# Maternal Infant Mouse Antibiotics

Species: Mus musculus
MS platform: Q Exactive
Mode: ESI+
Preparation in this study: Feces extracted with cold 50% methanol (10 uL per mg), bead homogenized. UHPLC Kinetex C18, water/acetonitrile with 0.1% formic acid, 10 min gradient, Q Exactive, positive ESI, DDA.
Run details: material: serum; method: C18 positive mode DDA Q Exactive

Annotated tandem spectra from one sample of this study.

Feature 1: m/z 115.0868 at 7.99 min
strong (>30%): 56.050 [C3H6N+ (loss of C2H5NO)] 70.066 [C4H8N+ (loss of CH3NO)] 72.081 [C4H10N+ (loss of HNCO)] 73.076 [C3H9N2+ (loss of C2H2O)] 97.076 [C5H9N2+ (loss of H2O)]
medium (5-30%): 55.055 [C4H7+ (loss of CH4N2O)] 57.045 [C2H5N2+ (loss of C3H6O)] 58.066 [C3H8N+ (loss of C2H3NO)] 59.061 [C2H7N2+ (loss of C3H4O)] 60.045 [C2H6NO+ (loss of C3H5N)] 67.030 [C3H3N2+ (loss of C2H8O)] 71.061 [C3H7N2+ (loss of C2H4O)] 73.040 [C2H5N2O+ (loss of C3H6)] 74.048 74.060 [C3H8NO+ (loss of C2H3N)] 74.097 75.056 [C2H7N2O+ (loss of C3H4)] 80.050 [C5H6N+ (loss of H2O + NH3)] 87.055 [C3H7N2O+ (loss of C2H4)] 87.092 [C4H11N2+ (loss of CO)] 98.060 [C5H8NO+ (loss of NH3)] 98.071 98.080 98.097 99.056 [C4H7N2O+ (loss of CH4)] 115.087 [precursor]
weak (<5%): 59.037 74.072
Which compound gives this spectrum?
Ion C5H11N2O+, likely [M+H]+ of C5H10N2O; structure open. Confidence 0.89.

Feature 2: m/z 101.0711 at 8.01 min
strong (>30%): 59.061 [C2H7N2+ (loss of C2H2O)]
medium (5-30%): 58.053 58.066 [C3H8N+ (loss of HNCO)] 60.045 [C2H6NO+ (loss of C2H3N)] 72.069 84.081 101.071 [precursor]
weak (<5%): 56.050 60.064 72.081 74.097 83.069
What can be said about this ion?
Ion C4H9N2O+, likely [M+H]+ of C4H8N2O; structure open. Confidence 0.82.

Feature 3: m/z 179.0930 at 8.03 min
strong (>30%): 137.082 [C6H9N4+ (loss of C2H2O)]
medium (5-30%): 56.014 [C2H2NO+] 68.050 [C4H6N+] 95.061 [C5H7N2+ (loss of C3H4N2O)] 96.056 [C4H6N3+ (loss of C4H5NO)] 97.040 [C4H5N2O+ (loss of C4H6N2)] 97.076 [C5H9N2+ (loss of C3H2N2O)] 110.071 [C5H8N3+ (loss of C3H3NO)] 120.056 [C6H6N3+ (loss of C2H5NO)] 122.071 [C6H8N3+ (loss of C2H3NO)] 136.087 [C7H10N3+ (loss of HNCO)] 138.086 138.103 161.082 [C8H9N4+ (loss of H2O)] 179.093 [precursor]
weak (<5%): 59.061 69.045 99.055 111.092 112.087 116.972 124.087 134.071 138.066 139.098 151.098 162.103 163.098
Identity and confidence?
Ion formula C8H11N4O+; adduct and structure open. Confidence 0.96.

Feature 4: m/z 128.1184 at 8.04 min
strong (>30%): 59.061 [C2H7N2+ (loss of C4H7N)] 111.092 [C6H11N2+ (loss of NH3)]
medium (5-30%): 60.045 70.066 [C4H8N+ (loss of C2H6N2)] 83.061 [C4H7N2+ (loss of C2H7N)] 85.076 [C4H9N2+ (loss of C2H5N)] 112.095 128.118 [precursor]
weak (<5%): 58.066 84.081 86.060 87.092
Identity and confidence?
Ion formula C6H14N3+; adduct and structure open. Confidence 1.00.
Possible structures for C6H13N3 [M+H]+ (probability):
  2-(2-methyl-4,5-dihydroimidazol-1-yl)ethanamine, CC1=NCCN1CCN 0.10
  none of these 0.90

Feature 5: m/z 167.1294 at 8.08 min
strong (>30%): 125.082 [C5H9N4+ (loss of C3H6)]
medium (5-30%): 59.061 [C2H7N2+] 98.048 109.076 [C6H9N2+ (loss of C2H6N2)] 122.071 [C6H8N3+ (loss of C2H7N)] 124.087 [C6H10N3+ (loss of C2H5N)] 126.086 126.103 [C6H12N3+ (loss of C2H3N)] 150.103 [C8H12N3+ (loss of NH3)] 167.129 [precursor]
weak (<5%): 56.050 70.066 81.045 83.061 85.076 89.060 97.076 98.071 110.071 110.084 111.092 [C6H11N2+ (loss of C2H4N2)] 112.087 126.079 139.074 149.082
Identity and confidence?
Ion C8H15N4+, likely [M+H]+ of C8H14N4; structure open. Confidence 0.87.

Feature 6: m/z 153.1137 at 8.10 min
strong (>30%): 111.092 [C6H11N2+ (loss of CH2N2)] 112.051 112.087 [C5H10N3+ (loss of C2H3N)] 153.114 [precursor]
medium (5-30%): 59.061 [C2H7N2+ (loss of C5H6N2)] 68.050 [C4H6N+ (loss of C3H7N3)] 70.040 70.066 [C4H8N+ (loss of C3H5N3)] 71.061 [C3H7N2+ (loss of C4H6N2)] 72.045 83.061 [C4H7N2+ (loss of C3H6N2)] 85.040 85.076 [C4H9N2+ (loss of C3H4N2)] 95.061 [C5H7N2+ (loss of C2H6N2)] 97.076 [C5H9N2+ (loss of C2H4N2)] 109.076 [C6H9N2+ (loss of CH4N2)] 110.071 [C5H8N3+ (loss of C2H5N)] 111.067 [C4H7N4+ (loss of C3H6)] 111.079 114.103 [C5H12N3+ (loss of C2HN)] 136.087 [C7H10N3+ (loss of NH3)] 138.066
weak (<5%): 56.050 58.066 69.045 [C3H5N2+ (loss of C4H8N2)] 72.081 [C4H10N+ (loss of C3H3N3)] 113.090 113.107 [C6H13N2+ (loss of CN2)]
Which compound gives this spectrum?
Ion formula C7H13N4+; adduct and structure open. Confidence 0.99.

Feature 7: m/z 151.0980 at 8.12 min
strong (>30%): 110.071 [C5H8N3+ (loss of C2H3N)] 111.079 112.087 [C5H10N3+ (loss of C2HN)] 124.087 [C6H10N3+ (loss of HCN)] 151.098 [precursor]
medium (5-30%): 58.066 [C3H8N+ (loss of C4H3N3)] 67.029 [C3H3N2+ (loss of C4H8N2)] 68.050 [C4H6N+ (loss of C3H5N3)] 69.045 [C3H5N2+ (loss of C4H6N2)] 70.040 70.066 [C4H8N+ (loss of C3H3N3)] 71.061 [C3H7N2+ (loss of C4H4N2)] 81.045 [C4H5N2+ (loss of C3H6N2)] 82.065 [C5H8N+ (loss of C2H3N3)] 83.061 [C4H7N2+ (loss of C3H4N2)] 85.040 85.076 [C4H9N2+ (loss of C3H2N2)] 89.060 95.061 [C5H7N2+ (loss of C2H4N2)] 97.076 [C5H9N2+ (loss of C2H2N2)] 109.076 [C6H9N2+ (loss of CH2N2)] 110.060 111.067 [C4H7N4+ (loss of C3H4)] 111.092 [C6H11N2+ (loss of CN2)] 112.051 122.072 [C6H8N3+ (loss of CH3N)] 134.071 [C7H8N3+ (loss of NH3)] 136.087
Identity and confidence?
Ion formula C7H11N4+; adduct and structure open. Confidence 0.99.

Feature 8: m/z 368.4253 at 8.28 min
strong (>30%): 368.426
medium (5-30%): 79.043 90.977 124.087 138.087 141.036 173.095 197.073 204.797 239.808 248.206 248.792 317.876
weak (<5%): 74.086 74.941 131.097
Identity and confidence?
Not annotated.

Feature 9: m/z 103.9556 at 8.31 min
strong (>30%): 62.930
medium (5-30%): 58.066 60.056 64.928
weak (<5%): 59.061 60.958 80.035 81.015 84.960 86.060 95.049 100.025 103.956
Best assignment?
Unknown.

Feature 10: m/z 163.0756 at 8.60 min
strong (>30%): 105.034 [C7H5O+ (loss of C3H6O)]
medium (5-30%): 106.037 116.071 122.998 163.076 [precursor]
weak (<5%): 55.935 57.070 73.029 84.960 89.060 90.948 92.952 93.960 100.112 116.952 117.959 119.975 126.128 140.973 141.009
Annotation?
Ion formula C10H11O2+; adduct and structure open. Confidence 0.97.
Possible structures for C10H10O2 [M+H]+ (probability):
  Benzoylacetone, CC(=O)CC(=O)c1ccccc1 0.11
  Allyl benzoate, C=CCOC(=O)c1ccccc1 0.11
  none of these 0.78

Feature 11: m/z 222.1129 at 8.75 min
strong (>30%): 58.066 [C3H8N+] 119.049 [C8H7O+] 165.055 [C9H9O3+ (loss of C3H7N)] 178.123 [C11H16NO+ (loss of CO2)] 222.113 [precursor]
medium (5-30%): 60.081 [C3H10N+] 79.055 [C6H7+] 91.054 [C7H7+] 93.070 [C7H9+] 101.060 [C5H9O2+] 113.964 120.053 121.065 [C8H9O+] 135.044 [C8H7O2+ (loss of C4H9NO)] 137.964 141.959 149.024 [C8H5O3+ (loss of C4H11N)] 155.975 156.983 159.946 159.969 163.039 [C9H7O3+ (loss of C3H9N)] 174.994 177.956 179.126 182.962 200.973
weak (<5%): 87.044 [C4H7O2+]
What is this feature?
Ion formula C12H16NO3+; adduct and structure open. Confidence 1.00.

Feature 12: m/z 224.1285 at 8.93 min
strong (>30%): 93.070 [C7H9+] 165.055 [C9H9O3+ (loss of C3H9N)] 224.129 [precursor]
medium (5-30%): 58.066 [C3H8N+] 60.081 [C3H10N+] 79.055 [C6H7+] 101.060 [C5H9O2+] 113.964 121.065 [C8H9O+] 137.965 155.975 156.983 177.957 182.962 200.972
weak (<5%): 59.069 87.044 [C4H7O2+] 91.054 [C7H7+] 94.073 105.034 [C7H5O+] 119.049 [C8H7O+] 122.068 141.959 149.024 159.946 159.970 166.058 174.993
Which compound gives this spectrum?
Ion formula C12H18NO3+; adduct and structure open. Confidence 1.00.

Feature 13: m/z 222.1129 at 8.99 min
strong (>30%): 58.066 [C3H8N+] 119.049 [C8H7O+] 165.055 [C9H9O3+ (loss of C3H7N)] 178.123 [C11H16NO+ (loss of CO2)] 222.113 [precursor]
medium (5-30%): 59.074 60.081 [C3H10N+] 79.054 [C6H7+] 91.054 [C7H7+] 93.070 [C7H9+] 101.060 [C5H9O2+] 113.964 121.065 [C8H9O+] 135.044 [C8H7O2+ (loss of C4H9NO)] 137.964 141.959 149.023 [C8H5O3+ (loss of C4H11N)] 155.975 159.946 163.039 [C9H7O3+ (loss of C3H9N)] 177.956 179.126 182.962 200.972
weak (<5%): 105.034 [C7H5O+] 120.053 156.983 159.969
Annotation?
Ion formula C12H16NO3+; adduct and structure open. Confidence 1.00.

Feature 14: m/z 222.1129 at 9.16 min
strong (>30%): 58.066 [C3H8N+] 119.049 [C8H7O+] 178.123 [C11H16NO+ (loss of CO2)] 222.113 [precursor]
medium (5-30%): 60.081 [C3H10N+] 79.054 [C6H7+] 91.054 [C7H7+] 93.070 [C7H9+] 101.060 [C5H9O2+] 113.964 121.065 [C8H9O+] 135.044 [C8H7O2+ (loss of C4H9NO)] 137.964 141.959 149.024 [C8H5O3+ (loss of C4H11N)] 155.975 156.983 163.039 [C9H7O3+ (loss of C3H9N)] 165.055 [C9H9O3+ (loss of C3H7N)] 177.957 179.126 200.973
weak (<5%): 59.073 105.034 [C7H5O+] 118.042 120.053 159.970 182.962
Which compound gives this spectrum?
Ion formula C12H16NO3+; adduct and structure open. Confidence 1.00.

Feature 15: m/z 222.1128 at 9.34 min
strong (>30%): 58.066 [C3H8N+] 119.049 [C8H7O+] 178.123 [C11H16NO+ (loss of CO2)] 222.113 [precursor]
medium (5-30%): 59.073 60.081 [C3H10N+] 79.054 [C6H7+] 91.054 [C7H7+] 93.070 [C7H9+] 101.060 [C5H9O2+] 113.964 121.065 [C8H9O+] 135.044 [C8H7O2+ (loss of C4H9NO)] 141.959 149.024 [C8H5O3+ (loss of C4H11N)] 155.975 163.039 [C9H7O3+ (loss of C3H9N)] 165.055 [C9H9O3+ (loss of C3H7N)] 177.956 200.972
weak (<5%): 87.044 [C4H7O2+] 105.034 [C7H5O+] 120.053 137.964 156.983 159.970 179.126 182.962
Identity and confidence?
Ion formula C12H16NO3+; adduct and structure open. Confidence 1.00.

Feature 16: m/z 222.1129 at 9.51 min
strong (>30%): 58.066 [C3H8N+] 119.049 [C8H7O+] 178.123 [C11H16NO+ (loss of CO2)] 222.113 [precursor]
medium (5-30%): 60.081 [C3H10N+] 79.054 [C6H7+] 91.054 [C7H7+] 93.070 [C7H9+] 101.060 [C5H9O2+] 105.034 [C7H5O+] 113.964 121.065 [C8H9O+] 135.044 [C8H7O2+ (loss of C4H9NO)] 137.964 141.959 149.023 [C8H5O3+ (loss of C4H11N)] 155.975 156.983 159.969 163.039 [C9H7O3+ (loss of C3H9N)] 165.055 [C9H9O3+ (loss of C3H7N)] 177.957 179.126 200.973
weak (<5%): 59.073 118.041 120.053 182.962
Identity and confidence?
Ion formula C12H16NO3+; adduct and structure open. Confidence 1.00.

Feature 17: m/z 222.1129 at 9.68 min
strong (>30%): 58.066 [C3H8N+] 119.049 [C8H7O+] 178.123 [C11H16NO+ (loss of CO2)] 222.113 [precursor]
medium (5-30%): 60.081 [C3H10N+] 91.054 [C7H7+] 93.070 [C7H9+] 101.060 [C5H9O2+] 105.034 [C7H5O+] 113.964 121.065 [C8H9O+] 135.044 [C8H7O2+ (loss of C4H9NO)] 141.959 149.024 [C8H5O3+ (loss of C4H11N)] 155.975 156.983 159.969 163.039 [C9H7O3+ (loss of C3H9N)] 165.055 [C9H9O3+ (loss of C3H7N)] 177.957 179.126 200.972
weak (<5%): 59.074 79.055 [C6H7+] 87.044 [C4H7O2+] 120.053 137.964 177.055 [C10H9O3+ (loss of C2H7N)]
Best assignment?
Ion formula C12H16NO3+; adduct and structure open. Confidence 1.00.

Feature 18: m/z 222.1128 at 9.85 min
strong (>30%): 58.066 [C3H8N+] 119.049 [C8H7O+] 165.055 [C9H9O3+ (loss of C3H7N)] 178.123 [C11H16NO+ (loss of CO2)] 222.113 [precursor]
medium (5-30%): 60.081 [C3H10N+] 79.055 [C6H7+] 91.054 [C7H7+] 93.070 [C7H9+] 101.060 [C5H9O2+] 105.034 [C7H5O+] 113.964 121.065 [C8H9O+] 135.044 [C8H7O2+ (loss of C4H9NO)] 137.964 141.959 149.024 [C8H5O3+ (loss of C4H11N)] 155.975 156.983 159.969 163.040 [C9H7O3+ (loss of C3H9N)] 177.957 179.126 200.973
weak (<5%): 59.073 120.053 174.993 182.962
Which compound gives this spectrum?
Ion formula C12H16NO3+; adduct and structure open. Confidence 1.00.
